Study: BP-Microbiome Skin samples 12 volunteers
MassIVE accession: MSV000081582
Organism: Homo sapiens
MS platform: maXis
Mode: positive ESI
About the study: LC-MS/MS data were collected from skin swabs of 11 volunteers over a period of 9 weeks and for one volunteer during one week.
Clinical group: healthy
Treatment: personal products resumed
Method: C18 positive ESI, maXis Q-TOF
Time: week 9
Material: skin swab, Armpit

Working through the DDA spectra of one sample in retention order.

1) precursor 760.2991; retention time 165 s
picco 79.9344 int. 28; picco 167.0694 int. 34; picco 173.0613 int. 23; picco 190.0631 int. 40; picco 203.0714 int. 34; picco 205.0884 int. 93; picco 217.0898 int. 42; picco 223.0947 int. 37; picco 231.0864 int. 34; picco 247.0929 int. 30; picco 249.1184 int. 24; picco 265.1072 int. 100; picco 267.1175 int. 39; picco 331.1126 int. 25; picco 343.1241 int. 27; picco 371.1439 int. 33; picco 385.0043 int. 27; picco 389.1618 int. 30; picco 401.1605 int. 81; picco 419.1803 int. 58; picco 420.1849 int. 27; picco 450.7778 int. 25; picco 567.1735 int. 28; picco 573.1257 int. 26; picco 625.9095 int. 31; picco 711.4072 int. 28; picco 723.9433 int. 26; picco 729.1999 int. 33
The ion is C34H50NO18+.
Assigned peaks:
  567.1735 C26H31O14+ loss of C8H19NO4
  401.1605 C22H25O7+
  385.0043 C14H9O13+
  371.1439 C28H19O+
  343.1241 C12H23O11+
  331.1126 C25H15O+
  267.1175 C21H15+
  265.1072 C14H17O5+
  231.0864 C10H15O6+
  223.0947 C12H15O4+
  203.0714 C12H11O3+
  167.0694 C9H11O3+

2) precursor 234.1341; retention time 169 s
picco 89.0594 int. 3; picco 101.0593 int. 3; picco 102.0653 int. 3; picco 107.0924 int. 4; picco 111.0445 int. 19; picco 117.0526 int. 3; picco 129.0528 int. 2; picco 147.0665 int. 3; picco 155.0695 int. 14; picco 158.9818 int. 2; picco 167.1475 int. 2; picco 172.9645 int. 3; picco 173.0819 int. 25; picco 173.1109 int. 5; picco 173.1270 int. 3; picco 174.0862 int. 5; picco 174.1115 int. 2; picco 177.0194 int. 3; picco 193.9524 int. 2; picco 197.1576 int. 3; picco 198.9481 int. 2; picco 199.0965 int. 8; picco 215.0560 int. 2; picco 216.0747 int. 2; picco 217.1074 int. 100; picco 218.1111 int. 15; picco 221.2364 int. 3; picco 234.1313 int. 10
The ion is C10H20NO5+.
Assigned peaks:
  234.1313 C10H20NO5+ (precursor)
  217.1074 C10H17O5+ loss of NH3
  199.0965 C10H15O4+ loss of H2O + NH3
  173.0819 C8H13O4+ loss of C2H7NO
  155.0695 C8H11O3+ loss of C2H9NO2
  111.0445 C6H7O2+ loss of C4H13NO3

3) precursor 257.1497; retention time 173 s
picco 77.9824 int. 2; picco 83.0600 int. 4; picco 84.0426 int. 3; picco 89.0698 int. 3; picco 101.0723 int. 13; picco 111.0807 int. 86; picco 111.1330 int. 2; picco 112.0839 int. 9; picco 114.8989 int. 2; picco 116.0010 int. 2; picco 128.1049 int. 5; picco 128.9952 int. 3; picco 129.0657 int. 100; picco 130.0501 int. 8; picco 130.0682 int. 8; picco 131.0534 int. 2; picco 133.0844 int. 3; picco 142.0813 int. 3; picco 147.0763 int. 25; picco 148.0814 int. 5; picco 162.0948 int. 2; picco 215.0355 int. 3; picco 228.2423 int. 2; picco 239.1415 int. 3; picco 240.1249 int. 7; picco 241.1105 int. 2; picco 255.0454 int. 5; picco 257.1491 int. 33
Ion C12H21N2O4+, likely [M+H]+ of C12H20N2O4; structure open.
Assigned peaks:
  257.1491 C12H21N2O4+ (precursor)
  240.1249 C12H18NO4+ loss of NH3
  147.0763 C5H11N2O3+ loss of C7H10O
  130.0501 C5H8NO3+ loss of C7H13NO
  129.0657 C5H9N2O2+ loss of C7H12O2
  111.0807 C7H11O+ loss of C5H10N2O3
  101.0723 C4H9N2O+ loss of C8H12O3
  83.0600 C4H7N2+ loss of C8H14O4
Chance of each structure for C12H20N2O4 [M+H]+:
  0.30 N(2)-[(2E)-3-methylhex-2-enoyl]-glutamine, CCCC(C)=CC(=O)NC(CCC(N)=O)C(=O)O
  0.70 other

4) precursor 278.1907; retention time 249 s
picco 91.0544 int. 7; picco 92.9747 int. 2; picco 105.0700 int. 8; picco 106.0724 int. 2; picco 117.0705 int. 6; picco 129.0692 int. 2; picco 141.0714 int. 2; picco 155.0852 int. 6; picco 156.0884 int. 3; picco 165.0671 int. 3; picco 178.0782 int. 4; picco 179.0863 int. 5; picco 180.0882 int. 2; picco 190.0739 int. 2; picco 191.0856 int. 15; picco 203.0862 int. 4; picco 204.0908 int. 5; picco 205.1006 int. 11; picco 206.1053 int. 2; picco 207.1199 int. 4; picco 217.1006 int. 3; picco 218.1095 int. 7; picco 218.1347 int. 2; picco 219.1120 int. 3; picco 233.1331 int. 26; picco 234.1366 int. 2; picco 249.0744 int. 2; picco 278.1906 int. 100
The ion is C20H24N+.
Assigned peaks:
  278.1906 C20H24N+ (precursor)
  233.1331 C18H17+ loss of C2H7N
  205.1006 C16H13+ loss of C4H11N
  191.0856 C15H11+ loss of C5H13N
  179.0863 C14H11+ loss of C6H13N
  155.0852 C12H11+ loss of C8H13N
  129.0692 C10H9+ loss of C10H15N
  117.0705 C9H9+ loss of C11H15N
  105.0700 C8H9+ loss of C12H15N
  91.0544 C7H7+ loss of C13H17N

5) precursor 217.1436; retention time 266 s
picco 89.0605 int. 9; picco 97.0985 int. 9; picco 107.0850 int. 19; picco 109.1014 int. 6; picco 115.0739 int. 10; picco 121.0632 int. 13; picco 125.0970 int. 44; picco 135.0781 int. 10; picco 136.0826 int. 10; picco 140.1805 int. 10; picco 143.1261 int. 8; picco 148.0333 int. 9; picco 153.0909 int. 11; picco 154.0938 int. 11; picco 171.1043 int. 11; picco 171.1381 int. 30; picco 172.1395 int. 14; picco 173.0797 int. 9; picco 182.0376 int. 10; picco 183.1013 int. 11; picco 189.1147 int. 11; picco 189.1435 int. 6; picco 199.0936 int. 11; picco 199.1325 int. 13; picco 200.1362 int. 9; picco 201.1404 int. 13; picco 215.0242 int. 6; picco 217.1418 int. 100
Ion C11H21O4+, likely [M+H]+ of C11H20O4; structure open.
Assigned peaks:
  217.1418 C11H21O4+ (precursor)
  199.1325 C11H19O3+ loss of H2O
  183.1013 C10H15O3+ loss of CH6O
  173.0797 C8H13O4+ loss of C3H8
  171.1381 C10H19O2+ loss of CH2O2
  153.0909 C9H13O2+ loss of C2H8O2
  125.0970 C8H13O+ loss of C3H8O3
  121.0632 C8H9O+ loss of C3H12O3
  115.0739 C6H11O2+ loss of C5H10O2
  109.1014 C8H13+ loss of C3H8O4
  107.0850 C8H11+ loss of C3H10O4
  89.0605 C4H9O2+ loss of C7H12O2
Chance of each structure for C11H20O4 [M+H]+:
  0.38 azelaic acid monoethyl ester, CCOC(=O)CCCCCCCC(=O)O
  0.62 other

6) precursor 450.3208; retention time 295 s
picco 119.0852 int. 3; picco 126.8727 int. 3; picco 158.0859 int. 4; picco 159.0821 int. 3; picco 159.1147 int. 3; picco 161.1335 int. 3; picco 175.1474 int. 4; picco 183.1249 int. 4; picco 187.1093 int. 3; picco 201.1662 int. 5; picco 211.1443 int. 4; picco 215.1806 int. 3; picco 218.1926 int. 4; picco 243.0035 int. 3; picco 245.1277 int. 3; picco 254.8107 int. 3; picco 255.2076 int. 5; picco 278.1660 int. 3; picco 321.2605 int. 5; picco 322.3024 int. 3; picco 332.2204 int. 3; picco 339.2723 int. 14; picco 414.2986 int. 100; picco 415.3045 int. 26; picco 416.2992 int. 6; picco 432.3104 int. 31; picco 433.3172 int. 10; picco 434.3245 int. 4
Level 3: C26H43NO5 | [M+H]+ | Glycoursodeoxycholic acid or isomer | CC(CCC(=O)NCC(=O)O)C1CCC2C3C(O)CC4CC(O)CCC4(C)C3CCC12C The isomer Glycohyodeoxycholic acid (CC(CCC(=O)NCC(=O)O)C1CCC2C3CC(O)C4CC(O)CCC4(C)C3CCC12C) fits about as well.
Assigned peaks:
  432.3104 C26H42NO4+ loss of H2O
  414.2986 C26H40NO3+ loss of 2 H2O
  321.2605 C17H37O5+ loss of C9H7N
  215.1806 C16H23+
  175.1474 C13H19+
  161.1335 C12H17+

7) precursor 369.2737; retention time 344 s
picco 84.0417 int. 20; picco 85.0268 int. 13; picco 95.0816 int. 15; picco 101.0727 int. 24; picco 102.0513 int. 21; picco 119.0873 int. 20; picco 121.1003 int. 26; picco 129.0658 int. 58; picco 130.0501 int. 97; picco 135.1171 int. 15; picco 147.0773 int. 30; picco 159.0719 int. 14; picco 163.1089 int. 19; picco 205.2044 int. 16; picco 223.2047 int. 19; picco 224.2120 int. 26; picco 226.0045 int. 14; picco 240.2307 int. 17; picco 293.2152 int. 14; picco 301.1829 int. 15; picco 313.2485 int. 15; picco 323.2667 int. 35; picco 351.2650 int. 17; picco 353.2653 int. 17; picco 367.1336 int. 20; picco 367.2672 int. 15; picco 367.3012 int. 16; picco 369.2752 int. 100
Ion C20H37N2O4+, likely [M+H]+ of C20H36N2O4; structure open.
Assigned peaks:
  369.2752 C20H37N2O4+ (precursor)
  351.2650 C20H35N2O3+ loss of H2O
  323.2667 C19H35N2O2+ loss of CH2O2
  313.2485 C17H33N2O3+ loss of C3H4O
  240.2307 C15H30NO+ loss of C5H7NO3
  223.2047 C15H27O+ loss of C5H10N2O3
  163.1089 C6H15N2O3+
  147.0773 C5H11N2O3+
  135.1171 C10H15+
  130.0501 C5H8NO3+
  129.0658 C5H9N2O2+
  121.1003 C9H13+

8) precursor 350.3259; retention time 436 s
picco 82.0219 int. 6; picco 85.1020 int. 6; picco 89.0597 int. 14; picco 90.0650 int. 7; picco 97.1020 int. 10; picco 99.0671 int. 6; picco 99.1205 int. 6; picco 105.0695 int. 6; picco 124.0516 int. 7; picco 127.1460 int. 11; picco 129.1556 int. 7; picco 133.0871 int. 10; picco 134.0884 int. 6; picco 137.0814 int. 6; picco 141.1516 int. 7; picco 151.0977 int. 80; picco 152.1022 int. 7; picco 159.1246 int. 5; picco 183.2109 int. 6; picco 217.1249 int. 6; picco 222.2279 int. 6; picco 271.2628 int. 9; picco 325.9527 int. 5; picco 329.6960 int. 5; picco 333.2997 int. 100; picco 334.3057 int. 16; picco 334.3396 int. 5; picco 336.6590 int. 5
Ion C19H44NO4+, likely [M+NH4]+ of C19H40O4; structure open. Class: Organooxygen compounds.
Assigned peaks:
  333.2997 C19H41O4+ loss of NH3
  271.2628 C17H35O2+ loss of C2H9NO2
  183.2109 C13H27+ loss of C6H17NO4
  151.0977 C6H15O4+ loss of C13H29N
  137.0814 C5H13O4+
  105.0695 C8H9+
  97.1020 C7H13+
  85.1020 C6H13+
Chance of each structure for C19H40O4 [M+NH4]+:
  0.50 2-[2-(2-tridecoxyethoxy)ethoxy]ethanol, CCCCCCCCCCCCCOCCOCCOCCO
  0.08 2-[2-[2-(11-methyldodecoxy)ethoxy]ethoxy]ethanol, CC(C)CCCCCCCCCCOCCOCCOCCO
  0.42 other

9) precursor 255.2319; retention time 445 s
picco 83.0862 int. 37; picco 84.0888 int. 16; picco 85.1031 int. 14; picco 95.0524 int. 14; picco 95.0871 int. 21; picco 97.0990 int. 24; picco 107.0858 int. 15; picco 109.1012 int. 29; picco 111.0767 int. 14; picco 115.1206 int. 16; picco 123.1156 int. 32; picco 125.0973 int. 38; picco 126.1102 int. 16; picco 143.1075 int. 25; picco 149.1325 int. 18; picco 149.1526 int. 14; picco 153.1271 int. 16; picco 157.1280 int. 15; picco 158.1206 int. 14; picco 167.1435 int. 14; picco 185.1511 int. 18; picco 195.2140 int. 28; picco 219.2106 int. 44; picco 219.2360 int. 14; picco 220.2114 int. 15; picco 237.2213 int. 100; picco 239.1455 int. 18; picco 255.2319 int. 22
The ion is C16H31O2+.
Assigned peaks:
  255.2319 C16H31O2+ (precursor)
  237.2213 C16H29O+ loss of H2O
  219.2106 C16H27+ loss of 2 H2O
  167.1435 C11H19O+ loss of C5H12O
  153.1271 C10H17O+ loss of C6H14O
  143.1075 C8H15O2+ loss of C8H16
  125.0973 C8H13O+ loss of C8H18O
  123.1156 C9H15+ loss of C7H16O2
  109.1012 C8H13+ loss of C8H18O2
  107.0858 C8H11+ loss of C8H20O2
  83.0862 C6H11+ loss of C10H20O2
Chance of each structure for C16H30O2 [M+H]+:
  0.06 5-hexadecanolide, CCCCCCCCCCCC1CCCC(=O)O1
  0.05 5-Dodecyldihydro-2(3H)-furanone, CCCCCCCCCCCCC1CCC(=O)O1
  0.89 other

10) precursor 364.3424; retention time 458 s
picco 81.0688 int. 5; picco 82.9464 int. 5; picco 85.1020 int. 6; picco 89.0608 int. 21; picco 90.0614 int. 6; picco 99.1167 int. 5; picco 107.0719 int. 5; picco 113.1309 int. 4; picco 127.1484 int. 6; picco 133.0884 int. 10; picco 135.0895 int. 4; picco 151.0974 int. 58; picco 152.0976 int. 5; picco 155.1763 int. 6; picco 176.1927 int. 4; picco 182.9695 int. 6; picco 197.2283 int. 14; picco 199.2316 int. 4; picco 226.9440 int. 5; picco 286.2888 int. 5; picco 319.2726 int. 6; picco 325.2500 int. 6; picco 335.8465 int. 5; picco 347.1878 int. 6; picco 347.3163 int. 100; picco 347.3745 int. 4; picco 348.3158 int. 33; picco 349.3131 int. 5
Ion C20H46NO4+, likely [M+NH4]+ of C20H42O4; structure open. Class: Organooxygen compounds.
Assigned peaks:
  347.3163 C20H43O4+ loss of NH3
  151.0974 C6H15O4+
  127.1484 C9H19+
  99.1167 C7H15+
  85.1020 C6H13+
  81.0688 C6H9+
Chance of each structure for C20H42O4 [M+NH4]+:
  0.47 2-[2-(2-tetradecoxyethoxy)ethoxy]ethanol, CCCCCCCCCCCCCCOCCOCCOCCO
  0.53 other

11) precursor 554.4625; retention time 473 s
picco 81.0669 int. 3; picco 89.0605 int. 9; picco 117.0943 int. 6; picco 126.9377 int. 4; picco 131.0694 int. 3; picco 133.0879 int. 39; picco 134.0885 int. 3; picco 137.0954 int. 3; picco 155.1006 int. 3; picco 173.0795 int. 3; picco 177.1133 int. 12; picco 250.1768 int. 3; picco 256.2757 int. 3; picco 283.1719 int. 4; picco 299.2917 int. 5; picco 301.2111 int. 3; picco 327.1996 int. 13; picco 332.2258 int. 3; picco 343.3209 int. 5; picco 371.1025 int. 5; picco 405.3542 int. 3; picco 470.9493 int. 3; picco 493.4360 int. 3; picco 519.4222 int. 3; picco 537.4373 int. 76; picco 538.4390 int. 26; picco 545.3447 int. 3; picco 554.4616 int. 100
The ion is C29H64NO8+. Class: Organooxygen compounds.
Assigned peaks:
  554.4616 C29H64NO8+ (precursor)
  537.4373 C29H61O8+ loss of NH3
  327.1996 C14H31O8+
  299.2917 C19H39O2+
  137.0954 C9H13O+
  131.0694 C6H11O3+
